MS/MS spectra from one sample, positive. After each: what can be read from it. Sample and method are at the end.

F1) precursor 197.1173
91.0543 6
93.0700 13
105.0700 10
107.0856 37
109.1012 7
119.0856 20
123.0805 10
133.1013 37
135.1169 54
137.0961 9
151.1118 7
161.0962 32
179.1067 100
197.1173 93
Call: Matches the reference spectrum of Loliolide. Formula C11H16O3, ion [M+H]+, structure CC1(C)CC(O)CC2(C)OC(=O)C=C12. Elutes at 298 s.
Fragment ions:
  91.0543 C7H7+
  93.0700 C7H9+
  105.0700 C8H9+ (loss of C3H8O3)
  107.0856 C8H11+ (loss of C3H6O3)
  109.1012 C8H13+ (loss of C3H4O3)
  119.0856 C9H11+ (loss of C2H6O3)
  123.0805 C8H11O+ (loss of C3H6O2)
  133.1013 C10H13+ (loss of CH2O2 + H2O)
  135.1169 C10H15+ (loss of CH2O3)
  137.0961 C9H13O+ (loss of C2H4O2)
  151.1118 C10H15O+ (loss of CH2O2)
  161.0962 C11H13O+ (loss of 2 H2O)
  179.1067 C11H15O2+ (loss of H2O)
  197.1173 C11H17O3+ (precursor)

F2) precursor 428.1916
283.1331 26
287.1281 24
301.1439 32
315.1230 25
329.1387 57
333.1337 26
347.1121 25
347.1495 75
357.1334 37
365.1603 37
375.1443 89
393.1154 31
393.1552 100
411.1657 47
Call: Likely formula C20H26O9 ([M+NH4]+, ion C20H30NO9+). Estimated probability 0.99. Elutes at 300 s.
Fragment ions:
  283.1331 C18H19O3+
  287.1281 C17H19O4+
  301.1439 C18H21O4+
  315.1230 C18H19O5+
  329.1387 C19H21O5+ (loss of CH9NO4)
  333.1337 C18H21O6+ (loss of C2H9NO3)
  347.1121 C18H19O7+ (loss of C2H11NO2)
  347.1495 C19H23O6+ (loss of CH7NO3)
  357.1334 C20H21O6+ (loss of H9NO3)
  365.1603 C19H25O7+ (loss of CH5NO2)
  375.1443 C20H23O7+ (loss of 2 H2O + NH3)
  393.1552 C20H25O8+ (loss of H2O + NH3)
  411.1657 C20H27O9+ (loss of NH3)

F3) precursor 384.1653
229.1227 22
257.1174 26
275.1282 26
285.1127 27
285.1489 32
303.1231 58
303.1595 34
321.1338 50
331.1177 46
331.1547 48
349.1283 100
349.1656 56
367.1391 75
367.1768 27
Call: Likely formula C18H22O8 ([M+NH4]+, ion C18H26NO8+). Estimated probability 0.97. Elutes at 293 s.
Fragment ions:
  229.1227 C15H17O2+
  257.1174 C16H17O3+
  275.1282 C16H19O4+
  285.1127 C17H17O4+ (loss of CH9NO4)
  303.1231 C17H19O5+ (loss of CH7NO3)
  321.1338 C17H21O6+ (loss of CH5NO2)
  331.1177 C18H19O6+ (loss of 2 H2O + NH3)
  349.1283 C18H21O7+ (loss of H2O + NH3)
  367.1391 C18H23O8+ (loss of NH3)

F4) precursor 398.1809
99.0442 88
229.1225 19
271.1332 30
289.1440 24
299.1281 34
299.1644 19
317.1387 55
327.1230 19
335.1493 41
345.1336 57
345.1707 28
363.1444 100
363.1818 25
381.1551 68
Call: Likely formula C19H24O8 ([M+NH4]+, ion C19H28NO8+). Estimated probability 0.99. Elutes at 300 s.
Fragment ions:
  99.0442 C5H7O2+
  229.1225 C15H17O2+
  271.1332 C17H19O3+
  289.1440 C17H21O4+
  299.1281 C18H19O4+ (loss of CH9NO4)
  317.1387 C18H21O5+ (loss of CH7NO3)
  327.1230 C19H19O5+ (loss of H9NO3)
  335.1493 C18H23O6+ (loss of CH5NO2)
  345.1336 C19H21O6+ (loss of 2 H2O + NH3)
  363.1444 C19H23O7+ (loss of H2O + NH3)
  381.1551 C19H25O8+ (loss of NH3)

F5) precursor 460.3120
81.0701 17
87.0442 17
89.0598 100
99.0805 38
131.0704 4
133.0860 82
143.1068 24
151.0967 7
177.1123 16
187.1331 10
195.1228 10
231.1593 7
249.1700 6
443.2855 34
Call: Likely formula C20H42O10 ([M+NH4]+, ion C20H46NO10+). Estimated probability 1.00. Elutes at 300 s.
Fragment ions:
  81.0701 C6H9+
  87.0442 C4H7O2+
  89.0598 C4H9O2+
  99.0805 C6H11O+
  131.0704 C6H11O3+
  133.0860 C6H13O3+
  143.1068 C8H15O2+
  151.0967 C6H15O4+
  177.1123 C8H17O4+
  187.1331 C10H19O3+
  195.1228 C8H19O5+
  231.1593 C12H23O4+
  249.1700 C12H25O5+
  443.2855 C20H43O10+ (loss of NH3)

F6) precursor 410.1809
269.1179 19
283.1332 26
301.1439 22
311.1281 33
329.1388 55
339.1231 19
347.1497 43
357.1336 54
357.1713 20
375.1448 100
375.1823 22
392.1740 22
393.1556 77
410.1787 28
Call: Likely formula C20H24O8 ([M+NH4]+, ion C20H28NO8+). Estimated probability 0.97. Elutes at 294 s.
Fragment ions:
  269.1179 C17H17O3+
  283.1332 C18H19O3+
  301.1439 C18H21O4+
  311.1281 C19H19O4+ (loss of CH9NO4)
  329.1388 C19H21O5+ (loss of CH7NO3)
  339.1231 C20H19O5+ (loss of H9NO3)
  347.1497 C19H23O6+ (loss of CH5NO2)
  357.1336 C20H21O6+ (loss of 2 H2O + NH3)
  375.1448 C20H23O7+ (loss of H2O + NH3)
  393.1556 C20H25O8+ (loss of NH3)
  410.1787 C20H28NO8+ (precursor)

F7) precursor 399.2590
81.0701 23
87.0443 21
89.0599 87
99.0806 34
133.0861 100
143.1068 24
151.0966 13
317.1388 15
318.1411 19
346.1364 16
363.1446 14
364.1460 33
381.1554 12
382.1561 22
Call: Likely formula C18H38O9 ([M+H]+, ion C18H39O9+). Estimated probability 0.92. Elutes at 290 s.
Fragment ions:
  81.0701 C6H9+
  87.0443 C4H7O2+
  89.0599 C4H9O2+
  99.0806 C6H11O+
  133.0861 C6H13O3+
  143.1068 C8H15O2+
  151.0966 C6H15O4+

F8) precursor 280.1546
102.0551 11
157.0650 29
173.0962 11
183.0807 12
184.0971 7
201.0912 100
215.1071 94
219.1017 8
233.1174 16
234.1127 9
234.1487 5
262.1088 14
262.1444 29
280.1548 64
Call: Ion formula C15H22NO4+; adduct and structure open. Estimated probability 0.99. Elutes at 291 s.
Fragment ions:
  102.0551 C4H8NO2+
  173.0962 C12H13O+
  183.0807 C13H11O+ (loss of C2H11NO3)
  184.0971 C9H14NO3+ (loss of C6H8O)
  201.0912 C13H13O2+ (loss of C2H9NO2)
  215.1071 C14H15O2+ (loss of CH7NO2)
  219.1017 C13H15O3+ (loss of C2H7NO)
  233.1174 C14H17O3+ (loss of CH5NO)
  234.1127 C13H16NO3+ (loss of C2H6O)
  234.1487 C14H20NO2+ (loss of CH2O2)
  262.1444 C15H20NO3+ (loss of H2O)
  280.1548 C15H22NO4+ (precursor)

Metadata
Source given for the study: environmental samples
Mass spectrometer: Q Exactive
Study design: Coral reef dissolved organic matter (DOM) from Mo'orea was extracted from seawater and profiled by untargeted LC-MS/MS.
Setting: coral reef, Mo'orea
Method: Q Exactive LC-MS/MS, PPL extract
Material: seawater DOM (PPL extract)
Study: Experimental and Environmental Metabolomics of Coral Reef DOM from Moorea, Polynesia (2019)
